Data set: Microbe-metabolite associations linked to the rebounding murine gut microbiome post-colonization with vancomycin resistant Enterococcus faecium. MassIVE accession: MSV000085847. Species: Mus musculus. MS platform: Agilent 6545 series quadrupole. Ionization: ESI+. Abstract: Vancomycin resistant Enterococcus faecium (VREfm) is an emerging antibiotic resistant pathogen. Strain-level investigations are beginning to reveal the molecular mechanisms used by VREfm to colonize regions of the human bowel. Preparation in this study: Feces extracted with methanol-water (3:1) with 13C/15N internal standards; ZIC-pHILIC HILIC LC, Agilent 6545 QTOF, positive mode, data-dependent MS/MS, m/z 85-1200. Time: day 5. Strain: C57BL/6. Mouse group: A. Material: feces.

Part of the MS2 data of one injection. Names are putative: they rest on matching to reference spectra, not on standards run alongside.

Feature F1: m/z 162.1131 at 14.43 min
42.0332 (5) C2H4N+
43.0175 (4) C2H3O+
43.0538 (6) C3H7+
55.0541 (100) C4H7+
71.0489 (8) C4H7O+ (loss of C3H9NO2)
72.0443 (6) C3H6NO+ (loss of C4H10O2)
73.0642 (33) C4H9O+ (loss of C3H7NO2)
84.0804 (36)
90.0549 (6)
102.0911 (39) C5H12NO+ (loss of C2H4O2)
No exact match. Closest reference: beta-Homovaline, CC(C)C(N)CC(=O)O ([M+H]+ 132.1019), shifted by +30.0106 (+CH2O). Likely C7H15NO3, observed as [M+H]+. Treat the relationship as a lead only.

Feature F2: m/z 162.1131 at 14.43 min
41.0380 (15) C3H5+
42.0333 (27) C2H4N+
43.0539 (24) C3H7+
45.0330 (14) C2H5O+
53.0388 (7) C4H5+
55.0541 (100) C4H7+
56.0501 (7) C3H6N+
84.0808 (8) C5H10N+ (loss of C2H6O3)
The ion is C7H16NO3+.

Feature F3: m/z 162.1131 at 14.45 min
55.0541 (15) C4H7+
72.0443 (5) C3H6NO+ (loss of C4H10O2)
73.0646 (16) C4H9O+ (loss of C3H7NO2)
84.0807 (11) C5H10N+ (loss of C2H6O3)
90.0547 (21) C3H8NO2+ (loss of C4H8O)
102.0910 (60) C5H12NO+ (loss of C2H4O2)
116.0709 (8) C5H10NO2+ (loss of C2H6O)
126.0915 (3) C7H12NO+ (loss of 2 H2O)
144.1013 (4) C7H14NO2+ (loss of H2O)
162.1122 (100) C7H16NO3+ (precursor)
The ion is C7H16NO3+.

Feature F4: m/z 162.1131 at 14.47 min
41.0381 (12) C3H5+
42.0334 (25) C2H4N+
43.0171 (6) C2H3O+
43.0535 (20) C3H7+
44.0489 (4) C2H6N+
55.0540 (100) C4H7+
56.0488 (10) C3H6N+
73.0649 (5) C4H9O+ (loss of C3H7NO2)
84.0805 (7) C5H10N+ (loss of C2H6O3)
The ion is C7H16NO3+.

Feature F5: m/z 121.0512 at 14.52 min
40.0175 (39) C2H2N+ (loss of C3H3N3)
43.0287 (4)
52.0179 (18) C3H2N+ (loss of C2H3N3)
67.0287 (100) C3H3N2+ (loss of C2H2N2)
94.0396 (29) C4H4N3+ (loss of HCN)
121.0503 (5) C5H5N4+ (precursor)
Neutral formula C5H4N4 ([M+H]+); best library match Purine, SMILES c1ncc2nc[nH]c2n1.

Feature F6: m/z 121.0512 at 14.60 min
40.0177 (32) C2H2N+ (loss of C3H3N3)
43.0287 (7)
52.0177 (22) C3H2N+ (loss of C2H3N3)
67.0287 (100) C3H3N2+ (loss of C2H2N2)
94.0393 (28) C4H4N3+ (loss of HCN)
[M+H]+ of Purine (C5H4N4); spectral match. c1ncc2nc[nH]c2n1

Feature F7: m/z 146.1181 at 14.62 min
43.0174 (49) C2H3O+
45.0330 (39) C2H5O+
60.0804 (46) C3H10N+ protonated trimethylamine
87.0439 (100) C4H7O2+ (loss of C3H9N)
146.1171 (5) C7H16NO2+ (precursor)
Deoxycarnitine, C7H15NO2, [M+H]+, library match (level 2). SMILES C[N+](C)(C)CCCC(=O)[O-]

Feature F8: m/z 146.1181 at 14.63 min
41.0383 (12) C3H5+
43.0175 (51) C2H3O+
44.0489 (17) C2H6N+
44.9962 (6) CHO2+
45.0331 (100) C2H5O+
45.0570 (17)
58.0647 (53) C3H8N+ dimethyliminium
60.0806 (17) C3H10N+ protonated trimethylamine
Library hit: Deoxycarnitine; C7H15NO2; [M+H]+; C[N+](C)(C)CCCC(=O)[O-].

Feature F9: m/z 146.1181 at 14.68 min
43.0174 (52) C2H3O+
45.0331 (40) C2H5O+
60.0807 (45) C3H10N+ protonated trimethylamine
87.0440 (100) C4H7O2+ (loss of C3H9N)
146.1178 (6) C7H16NO2+ (precursor)
Level 2: Deoxycarnitine | C7H15NO2 | [M+H]+ | C[N+](C)(C)CCCC(=O)[O-] No standard was run, so an isomer is possible.

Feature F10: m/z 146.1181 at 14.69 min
41.0381 (14) C3H5+
43.0173 (58) C2H3O+
44.0493 (21) C2H6N+
44.9969 (7) CHO2+
45.0332 (100) C2H5O+
45.0571 (16)
58.0649 (52) C3H8N+ dimethyliminium
60.0806 (16) C3H10N+ protonated trimethylamine
Deoxycarnitine, C7H15NO2, [M+H]+, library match (level 2). SMILES C[N+](C)(C)CCCC(=O)[O-] A positional isomer or stereoisomer could give the same spectrum.

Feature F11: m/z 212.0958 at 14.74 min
41.0382 (12) C3H5+
45.0331 (4) C2H5O+
46.0650 (5) C2H8N+
58.0647 (10) C3H8N+
59.0489 (8) C3H7O+
72.0805 (25) C4H10N+
88.0756 (4) C4H10NO+
90.0913 (35) C4H12NO+
123.0110 (37) C3H7O3S+ (loss of C4H11NO)
152.0705 (5)
168.0689 (16) C5H14NO3S+ (loss of C2H4O)
194.0814 (2)
212.0952 (100) C7H18NO4S+ (precursor)
The ion is C7H18NO4S+. Class: Organic sulfonic acids and derivatives.
Candidates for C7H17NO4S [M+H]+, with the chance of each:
30% C[N+](C)(CCO)CCCS(=O)(=O)[O-]
70% not listed

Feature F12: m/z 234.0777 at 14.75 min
112.0734 (14) C4H11NNaO+
144.9931 (62) C3H6NaO3S+ (loss of C4H11NO)
217.1189 (3)
234.0772 (100) C7H17NNaO4S+ (precursor)
Likely formula C7H17NO4S ([M+Na]+, ion C7H17NNaO4S+).
Candidates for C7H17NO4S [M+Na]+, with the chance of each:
32% C[N+](C)(CCO)CCCS(=O)(=O)[O-]
68% not listed

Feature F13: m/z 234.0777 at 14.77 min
44.0494 (84) C2H6N+
53.0388 (24) C4H5+
55.0537 (69) C4H7+
56.0484 (61) C3H6N+
57.0331 (25) C3H5O+
62.9285 (24)
67.0551 (34)
69.0344 (52) C4H5O+
70.0651 (100) C4H8N+
71.0684 (25)
82.0639 (28)
83.0686 (23)
91.0553 (37)
94.0658 (31) C6H8N+
96.0675 (37)
110.0978 (27)
150.0555 (36)
203.0806 (28)
The ion is C7H17NNaO4S+. This ion alone may not settle the call.

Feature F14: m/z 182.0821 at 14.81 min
91.0535 (4) C7H7+ (loss of C2H5NO3)
119.0486 (14) C8H7O+ (loss of CH5NO2)
123.0438 (34) C7H7O2+ (loss of C2H5NO)
136.0755 (100) C8H10NO+ (loss of CH2O2)
147.0437 (22) C9H7O2+ (loss of H2O + NH3)
165.0545 (69) C9H9O3+ (loss of NH3)
182.0860 (11)
[M+H]+, C9H11NO3, NC(Cc1ccc(O)cc1)C(=O)O, Tyrosine [level 2]

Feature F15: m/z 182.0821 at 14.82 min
77.0382 (6)
91.0538 (89) C7H7+ benzyl/tropylium
95.0494 (40) C6H7O+ (loss of C3H5NO2)
103.0532 (6) C8H7+ (loss of CH5NO3)
109.0746 (8)
118.0645 (6) C8H8N+ (loss of CH2O2 + H2O)
119.0484 (82) C8H7O+ (loss of CH5NO2)
123.0437 (93) C7H7O2+ (loss of C2H5NO)
136.0752 (100) C8H10NO+ tyrosine immonium
147.0445 (13) C9H7O2+ (loss of H2O + NH3)
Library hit: Tyrosine; C9H11NO3; [M+H]+; NC(Cc1ccc(O)cc1)C(=O)O.

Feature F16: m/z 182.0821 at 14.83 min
65.0385 (30) C5H5+
77.0383 (47) C6H5+
91.0539 (100) C7H7+ (loss of C2H5NO3)
95.0490 (14) C6H7O+ (loss of C3H5NO2)
107.0488 (21) C7H7O+ (loss of C2H5NO2)
119.0483 (5) C8H7O+ (loss of CH5NO2)
The ion is C9H12NO3+.

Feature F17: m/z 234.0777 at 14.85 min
87.0464 (6)
98.0594 (10) C5H8NO+
112.0719 (24)
144.9926 (100) C3H6NaO3S+ (loss of C4H11NO)
234.0767 (18) C7H17NNaO4S+ (precursor)
Likely formula C7H17NO4S ([M+Na]+, ion C7H17NNaO4S+).
Candidates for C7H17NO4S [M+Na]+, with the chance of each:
27% C[N+](C)(CCO)CCCS(=O)(=O)[O-]
73% not listed

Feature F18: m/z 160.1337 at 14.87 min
43.0174 (11) C2H3O+
55.0540 (100) C4H7+
59.0487 (29) C3H7O+
59.0722 (4)
60.0807 (64) C3H10N+
83.0490 (36) C5H7O+ (loss of C3H11NO)
96.0802 (5) C6H10N+ (loss of C2H8O2)
101.0594 (55) C5H9O2+ (loss of C3H9N)
160.1328 (19) C8H18NO2+ (precursor)
The ion is C8H18NO2+.

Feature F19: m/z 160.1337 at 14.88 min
41.0377 (9) C3H5+
43.0176 (9) C2H3O+
44.0488 (17) C2H6N+
45.0326 (6) C2H5O+
45.0568 (23)
53.0386 (5) C4H5+
55.0540 (100) C4H7+
58.0648 (37) C3H8N+
59.0492 (27) C3H7O+
60.0807 (33) C3H10N+
The ion is C8H18NO2+.

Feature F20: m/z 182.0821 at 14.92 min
119.0488 (15) C8H7O+ (loss of CH5NO2)
123.0440 (37) C7H7O2+ (loss of C2H5NO)
136.0755 (100) C8H10NO+ (loss of CH2O2)
138.1028 (6)
147.0438 (25) C9H7O2+ (loss of H2O + NH3)
165.0545 (61) C9H9O3+ (loss of NH3)
182.0844 (9)
[M+H]+, C9H11NO3, NC(Cc1ccc(O)cc1)C(=O)O, Tyrosine [level 2]

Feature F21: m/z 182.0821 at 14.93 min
56.0489 (6)
77.0380 (8)
91.0539 (99) C7H7+ benzyl/tropylium
93.0689 (6)
94.0645 (4)
95.0495 (46) C6H7O+ (loss of C3H5NO2)
103.0548 (5) C8H7+ (loss of CH5NO3)
109.0642 (7)
109.0741 (5)
118.0647 (6) C8H8N+ (loss of CH2O2 + H2O)
119.0489 (84) C8H7O+ (loss of CH5NO2)
123.0441 (93) C7H7O2+ (loss of C2H5NO)
136.0758 (100) C8H10NO+ tyrosine immonium
147.0445 (24) C9H7O2+ (loss of H2O + NH3)
Level 2: Tyrosine | C9H11NO3 | [M+H]+ | NC(Cc1ccc(O)cc1)C(=O)O

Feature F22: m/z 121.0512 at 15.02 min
52.0182 (3) C3H2N+ (loss of C2H3N3)
67.0289 (12) C3H3N2+ (loss of C2H2N2)
94.0396 (50) C4H4N3+ (loss of HCN)
121.0507 (100) C5H5N4+ (precursor)
[M+H]+ of Purine (C5H4N4); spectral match. c1ncc2nc[nH]c2n1

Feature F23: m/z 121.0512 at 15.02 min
40.0177 (38) C2H2N+ (loss of C3H3N3)
43.0286 (5)
52.0178 (23) C3H2N+ (loss of C2H3N3)
67.0287 (100) C3H3N2+ (loss of C2H2N2)
94.0398 (25) C4H4N3+ (loss of HCN)
121.0506 (7) C5H5N4+ (precursor)
Neutral formula C5H4N4 ([M+H]+); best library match Purine, SMILES c1ncc2nc[nH]c2n1.

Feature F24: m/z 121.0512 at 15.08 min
40.0177 (30) C2H2N+ (loss of C3H3N3)
52.0179 (21) C3H2N+ (loss of C2H3N3)
67.0287 (100) C3H3N2+ (loss of C2H2N2)
94.0399 (28) C4H4N3+ (loss of HCN)
121.0510 (5) C5H5N4+ (precursor)
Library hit: Purine; C5H4N4; [M+H]+; c1ncc2nc[nH]c2n1.

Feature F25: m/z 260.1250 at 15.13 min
44.0493 (6) C2H6N+
70.0645 (5) C4H8N+
83.0483 (2) C5H7O+
86.0594 (2) C4H8NO+
87.0548 (4) C3H7N2O+
90.0546 (5) C3H8NO2+
110.0597 (4) C6H8NO+
114.0653 (2) C4H8N3O+
115.0499 (9) C4H7N2O2+
128.0704 (5) C6H10NO2+
132.0764 (13) C4H10N3O2+
141.0650 (4) C6H9N2O2+
146.0812 (6) C6H12NO3+
169.0619 (2)
171.0758 (3) C7H11N2O3+ (loss of C3H7NO2)
214.1178 (2) C9H16N3O3+ (loss of CH2O2)
242.1136 (11) C10H16N3O4+ (loss of H2O)
260.1242 (100) C10H18N3O5+ (precursor)
The ion is C10H18N3O5+.

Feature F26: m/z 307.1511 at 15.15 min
88.0755 (17) C4H10NO+
123.0920 (9) C7H11N2+
124.0757 (9) C7H10NO+
135.0443 (17) C8H7O2+
139.0866 (50) C7H11N2O+
152.0701 (11) C8H10NO2+
166.0868 (17) C9H12NO2+
180.0661 (23) C9H10NO3+
182.0451 (14)
183.1134 (13) C9H15N2O2+
194.0809 (13) C10H12NO3+
198.0763 (14) C9H12NO4+
212.0917 (26) C10H14NO4+ (loss of C2H9NO3)
216.0864 (22) C9H14NO5+ (loss of C3H9NO2)
235.1075 (11) C12H15N2O3+ (loss of H8O4)
271.1284 (10) C12H19N2O5+ (loss of 2 H2O)
289.1390 (24) C12H21N2O6+ (loss of H2O)
307.1497 (100) C12H23N2O7+ (precursor)
Likely formula C12H22N2O7 ([M+H]+, ion C12H23N2O7+).
Candidates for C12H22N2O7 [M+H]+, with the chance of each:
13% CNC(C(C)O)C1OC(O)(C(=O)O)CC(O)C1NC(C)=O (in silico)
87% not listed

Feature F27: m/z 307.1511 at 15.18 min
58.0646 (12) C3H8N+
88.0754 (15) C4H10NO+
134.0598 (15) C8H8NO+
135.0444 (14) C8H7O2+
139.0866 (66) C7H11N2O+
152.0708 (15) C8H10NO2+
166.0856 (17) C9H12NO2+
167.0818 (20) C8H11N2O2+
180.0650 (20) C9H10NO3+
181.0497 (14) C9H9O4+
182.0446 (14)
194.0812 (18) C10H12NO3+
212.0915 (27) C10H14NO4+ (loss of C2H9NO3)
216.0861 (24) C9H14NO5+ (loss of C3H9NO2)
235.1091 (18)
271.1291 (13) C12H19N2O5+ (loss of 2 H2O)
289.1396 (24) C12H21N2O6+ (loss of H2O)
307.1497 (100) C12H23N2O7+ (precursor)
Likely formula C12H22N2O7 ([M+H]+, ion C12H23N2O7+).
Candidates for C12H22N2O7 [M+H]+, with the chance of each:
13% CNC(C(C)O)C1OC(O)(C(=O)O)CC(O)C1NC(C)=O (in silico)
87% not listed

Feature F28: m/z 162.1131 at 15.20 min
43.0177 (2) C2H3O+
45.0325 (3) C2H5O+
56.0489 (2) C3H6N+
58.0649 (4) C3H8N+
76.0754 (16) C3H10NO+ (loss of C4H6O2)
87.0436 (28) C4H7O2+ (loss of C3H9NO)
98.0597 (16) C5H8NO+ (loss of C2H8O2)
102.0548 (9) C4H8NO2+ (loss of C3H8O)
116.0702 (7) C5H10NO2+ (loss of C2H6O)
126.0910 (20) C7H12NO+ (loss of 2 H2O)
144.1016 (2) C7H14NO2+ (loss of H2O)
162.1124 (100) C7H16NO3+ (precursor)
The ion is C7H16NO3+.

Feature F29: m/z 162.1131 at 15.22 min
41.0382 (51) C3H5+
43.0173 (67) C2H3O+
44.9975 (11) CHO2+
45.0329 (100) C2H5O+
56.0492 (34) C3H6N+
58.0648 (12) C3H8N+
68.0487 (6) C4H6N+ (loss of C3H10O3)
69.0329 (15) C4H5O+ (loss of C3H11NO2)
70.0648 (16) C4H8N+ (loss of C3H8O3)
The ion is C7H16NO3+.
